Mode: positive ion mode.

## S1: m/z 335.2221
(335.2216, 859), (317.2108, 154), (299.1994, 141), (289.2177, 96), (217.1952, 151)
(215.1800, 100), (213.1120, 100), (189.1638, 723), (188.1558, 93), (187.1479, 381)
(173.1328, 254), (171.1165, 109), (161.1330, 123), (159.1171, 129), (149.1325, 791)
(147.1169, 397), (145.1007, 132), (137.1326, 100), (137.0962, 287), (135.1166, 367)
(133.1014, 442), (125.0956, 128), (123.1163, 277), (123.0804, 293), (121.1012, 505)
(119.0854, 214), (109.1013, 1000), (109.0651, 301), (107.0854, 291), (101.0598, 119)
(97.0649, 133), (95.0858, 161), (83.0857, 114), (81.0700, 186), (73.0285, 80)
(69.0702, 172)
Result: Composition C20H31O4+; not identified further. Eluted at 6.7 min.

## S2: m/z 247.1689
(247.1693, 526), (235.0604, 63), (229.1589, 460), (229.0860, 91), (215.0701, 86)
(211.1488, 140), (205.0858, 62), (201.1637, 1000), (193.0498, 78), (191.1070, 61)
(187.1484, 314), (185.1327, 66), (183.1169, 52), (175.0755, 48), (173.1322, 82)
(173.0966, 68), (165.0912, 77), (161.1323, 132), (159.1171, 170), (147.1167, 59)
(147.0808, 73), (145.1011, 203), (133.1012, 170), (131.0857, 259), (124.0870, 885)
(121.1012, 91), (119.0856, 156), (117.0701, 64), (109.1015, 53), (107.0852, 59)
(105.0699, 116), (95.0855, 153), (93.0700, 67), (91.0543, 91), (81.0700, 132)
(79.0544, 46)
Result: Composition C16H23O2+; not identified further. Eluted at 7.1 min.

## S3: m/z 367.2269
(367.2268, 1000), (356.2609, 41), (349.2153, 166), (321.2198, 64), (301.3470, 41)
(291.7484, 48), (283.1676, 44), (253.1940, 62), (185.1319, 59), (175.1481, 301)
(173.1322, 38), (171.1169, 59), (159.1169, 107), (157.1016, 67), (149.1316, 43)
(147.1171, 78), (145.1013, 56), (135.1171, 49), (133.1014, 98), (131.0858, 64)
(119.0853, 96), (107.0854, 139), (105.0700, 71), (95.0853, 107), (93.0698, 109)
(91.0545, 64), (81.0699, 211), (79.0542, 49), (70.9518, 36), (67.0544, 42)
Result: Composition C24H31O3+; not identified further. Class: Steroids and steroid derivatives. Eluted at 5.9 min.

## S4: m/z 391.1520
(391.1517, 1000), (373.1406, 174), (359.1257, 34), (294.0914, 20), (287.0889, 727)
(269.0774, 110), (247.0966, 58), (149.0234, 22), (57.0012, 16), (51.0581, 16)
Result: C22H24NaO5+; most likely C22H24O5 as [M+Na]+. No structure assigned. Eluted at 7.2 min.
Chance of each structure for C22H24O5 [M+Na]+: COc1cc(OC)c2c(c1C=CC(C)(C)O)OC(c1ccccc1)CC2=O (10%); other (90%)

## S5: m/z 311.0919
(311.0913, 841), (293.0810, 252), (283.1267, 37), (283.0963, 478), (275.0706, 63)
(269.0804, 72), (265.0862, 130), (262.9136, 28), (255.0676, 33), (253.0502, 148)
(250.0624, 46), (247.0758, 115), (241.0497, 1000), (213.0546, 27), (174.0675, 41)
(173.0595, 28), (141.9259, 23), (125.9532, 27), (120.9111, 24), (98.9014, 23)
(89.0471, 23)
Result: Composition C18H15O5+; not identified further. Class: Benzopyrans. Eluted at 6.6 min.

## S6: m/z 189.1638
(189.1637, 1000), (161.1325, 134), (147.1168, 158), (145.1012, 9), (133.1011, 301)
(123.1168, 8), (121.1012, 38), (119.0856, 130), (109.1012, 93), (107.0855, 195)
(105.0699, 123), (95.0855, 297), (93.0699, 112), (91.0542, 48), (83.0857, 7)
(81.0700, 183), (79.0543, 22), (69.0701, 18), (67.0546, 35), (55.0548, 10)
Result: Composition C14H21+; not identified further. Eluted at 7.0 min.

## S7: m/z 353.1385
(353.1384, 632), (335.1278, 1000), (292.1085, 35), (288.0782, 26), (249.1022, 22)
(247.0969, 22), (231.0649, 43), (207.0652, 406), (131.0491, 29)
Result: Composition C21H21O5+; not identified further. Eluted at 7.1 min.

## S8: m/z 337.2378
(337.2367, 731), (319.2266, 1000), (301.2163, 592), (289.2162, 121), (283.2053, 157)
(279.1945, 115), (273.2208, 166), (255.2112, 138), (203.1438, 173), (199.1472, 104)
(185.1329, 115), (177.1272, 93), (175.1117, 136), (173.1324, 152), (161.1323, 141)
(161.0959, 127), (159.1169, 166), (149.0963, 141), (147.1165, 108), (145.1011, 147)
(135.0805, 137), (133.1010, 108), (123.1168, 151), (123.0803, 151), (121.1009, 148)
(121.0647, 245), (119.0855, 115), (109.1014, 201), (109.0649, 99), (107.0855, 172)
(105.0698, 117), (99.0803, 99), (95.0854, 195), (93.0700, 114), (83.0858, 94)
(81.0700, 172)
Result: Composition C20H33O4+; not identified further. Eluted at 6.1 min.

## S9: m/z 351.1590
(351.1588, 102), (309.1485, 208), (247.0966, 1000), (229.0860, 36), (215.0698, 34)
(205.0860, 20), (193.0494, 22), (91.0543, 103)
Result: C22H23O4+; most likely C22H22O4 as [M+H]+. No structure assigned. Class: Flavonoids. Eluted at 6.9 min.

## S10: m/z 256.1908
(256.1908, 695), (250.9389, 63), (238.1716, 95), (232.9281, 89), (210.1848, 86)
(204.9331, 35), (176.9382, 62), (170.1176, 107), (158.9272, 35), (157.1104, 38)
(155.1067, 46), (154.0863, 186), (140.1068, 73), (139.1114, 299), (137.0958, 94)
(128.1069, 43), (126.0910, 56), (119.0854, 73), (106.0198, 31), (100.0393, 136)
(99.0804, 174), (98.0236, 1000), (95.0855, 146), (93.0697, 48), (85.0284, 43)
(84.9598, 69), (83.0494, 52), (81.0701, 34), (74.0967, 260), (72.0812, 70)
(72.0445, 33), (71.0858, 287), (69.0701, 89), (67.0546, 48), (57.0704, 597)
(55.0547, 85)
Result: Composition C14H26NO3+; not identified further. Eluted at 6.3 min.

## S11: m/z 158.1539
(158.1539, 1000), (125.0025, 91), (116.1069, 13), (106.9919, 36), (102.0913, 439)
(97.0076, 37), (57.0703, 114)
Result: C9H20NO+; most likely C9H19NO as [M+H]+. No structure assigned. Eluted at 5.8 min.

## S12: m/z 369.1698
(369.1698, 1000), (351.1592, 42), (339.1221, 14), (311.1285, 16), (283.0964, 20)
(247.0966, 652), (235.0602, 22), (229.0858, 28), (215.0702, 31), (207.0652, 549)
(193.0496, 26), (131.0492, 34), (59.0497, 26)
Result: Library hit: 8-[(E)-3-hydroxy-3-methylbut-1-enyl]-5,7-dimethoxy-2-phenyl-2,3-dihydrochromen-4-one; C22H24O5; [M+H]+; COc1cc(OC)c2c(c1C=CC(C)(C)O)OC(c1ccccc1)CC2=O. (Phenylpropanoids and polyketides / Flavonoids). Eluted at 7.1 min.

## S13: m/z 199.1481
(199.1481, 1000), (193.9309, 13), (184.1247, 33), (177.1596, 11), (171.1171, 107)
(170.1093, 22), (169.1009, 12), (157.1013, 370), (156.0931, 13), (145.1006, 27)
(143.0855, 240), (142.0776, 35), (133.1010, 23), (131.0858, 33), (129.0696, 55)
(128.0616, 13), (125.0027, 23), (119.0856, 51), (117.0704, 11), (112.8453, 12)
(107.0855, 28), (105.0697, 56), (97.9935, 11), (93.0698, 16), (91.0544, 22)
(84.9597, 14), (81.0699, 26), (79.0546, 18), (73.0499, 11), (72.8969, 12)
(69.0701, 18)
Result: Composition C15H19+; not identified further. Eluted at 7.0 min.

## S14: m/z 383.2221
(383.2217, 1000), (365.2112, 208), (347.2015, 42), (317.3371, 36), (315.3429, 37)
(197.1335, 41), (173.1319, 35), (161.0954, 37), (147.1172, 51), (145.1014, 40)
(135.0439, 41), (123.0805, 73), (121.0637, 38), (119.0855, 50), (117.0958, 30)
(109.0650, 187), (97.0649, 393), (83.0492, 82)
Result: Composition C24H31O4+; not identified further. Class: Steroids and steroid derivatives. Eluted at 6.7 min.

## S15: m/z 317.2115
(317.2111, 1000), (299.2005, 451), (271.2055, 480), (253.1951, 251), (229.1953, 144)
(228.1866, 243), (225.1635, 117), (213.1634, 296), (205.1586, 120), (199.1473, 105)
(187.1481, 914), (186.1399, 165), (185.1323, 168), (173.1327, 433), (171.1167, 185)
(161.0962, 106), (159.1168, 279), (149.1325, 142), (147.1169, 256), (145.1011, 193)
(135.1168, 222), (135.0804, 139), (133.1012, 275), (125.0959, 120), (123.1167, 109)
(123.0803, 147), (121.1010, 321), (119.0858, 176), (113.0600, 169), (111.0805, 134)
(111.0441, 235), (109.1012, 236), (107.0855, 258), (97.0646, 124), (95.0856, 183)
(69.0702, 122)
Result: Composition C20H29O3+; not identified further. Eluted at 6.7 min.

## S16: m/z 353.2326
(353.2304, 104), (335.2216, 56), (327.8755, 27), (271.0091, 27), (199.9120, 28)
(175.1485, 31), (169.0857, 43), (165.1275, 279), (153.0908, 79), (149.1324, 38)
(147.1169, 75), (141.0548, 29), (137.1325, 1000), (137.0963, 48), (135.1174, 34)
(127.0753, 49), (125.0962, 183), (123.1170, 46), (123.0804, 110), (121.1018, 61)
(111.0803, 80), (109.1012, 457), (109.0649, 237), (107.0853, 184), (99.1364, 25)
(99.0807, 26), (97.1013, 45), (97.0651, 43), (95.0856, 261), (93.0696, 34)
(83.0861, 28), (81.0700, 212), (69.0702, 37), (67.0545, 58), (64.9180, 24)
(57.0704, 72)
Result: Composition C20H33O5+; not identified further. Eluted at 6.7 min.

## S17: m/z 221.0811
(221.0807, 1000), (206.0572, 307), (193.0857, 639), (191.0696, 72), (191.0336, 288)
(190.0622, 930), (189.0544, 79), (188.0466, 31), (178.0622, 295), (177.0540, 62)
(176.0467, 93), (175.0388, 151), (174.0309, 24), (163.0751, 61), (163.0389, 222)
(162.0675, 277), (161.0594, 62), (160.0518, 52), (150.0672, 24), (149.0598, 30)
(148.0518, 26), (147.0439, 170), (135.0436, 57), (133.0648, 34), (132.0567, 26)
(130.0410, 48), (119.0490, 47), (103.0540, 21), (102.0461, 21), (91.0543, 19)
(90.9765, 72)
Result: 3,4,5-Trimethoxycinnamic acid, C12H14O5, [M+H-H2O]+, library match (level 2). SMILES C(=O)(O)C=Cc1cc(OC)c(OC)c(OC)c1. Class: Phenylpropanoids and polyketides > Cinnamic acids and derivatives. Eluted at 6.2 min.

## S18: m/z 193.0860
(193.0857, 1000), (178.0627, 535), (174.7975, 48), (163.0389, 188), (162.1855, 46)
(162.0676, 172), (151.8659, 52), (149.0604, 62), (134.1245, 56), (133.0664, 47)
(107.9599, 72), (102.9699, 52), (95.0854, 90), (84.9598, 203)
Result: Composition C11H13O3+; not identified further. Possibly formed in the source. Eluted at 6.2 min.

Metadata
Instrument: Q Exactive
Preparation in this study: Natural product library plates analysed by LC-MS/MS, Q Exactive, positive ionisation mode.
Study design: A library of natural product samples arranged in multi-well plates was profiled by LC-MS/MS in positive mode on a Q Exactive for GNPS spectral library building. No treatment comparison is designed.
Sample: method: Q Exactive, positive mode; material: natural product library plate
Dataset: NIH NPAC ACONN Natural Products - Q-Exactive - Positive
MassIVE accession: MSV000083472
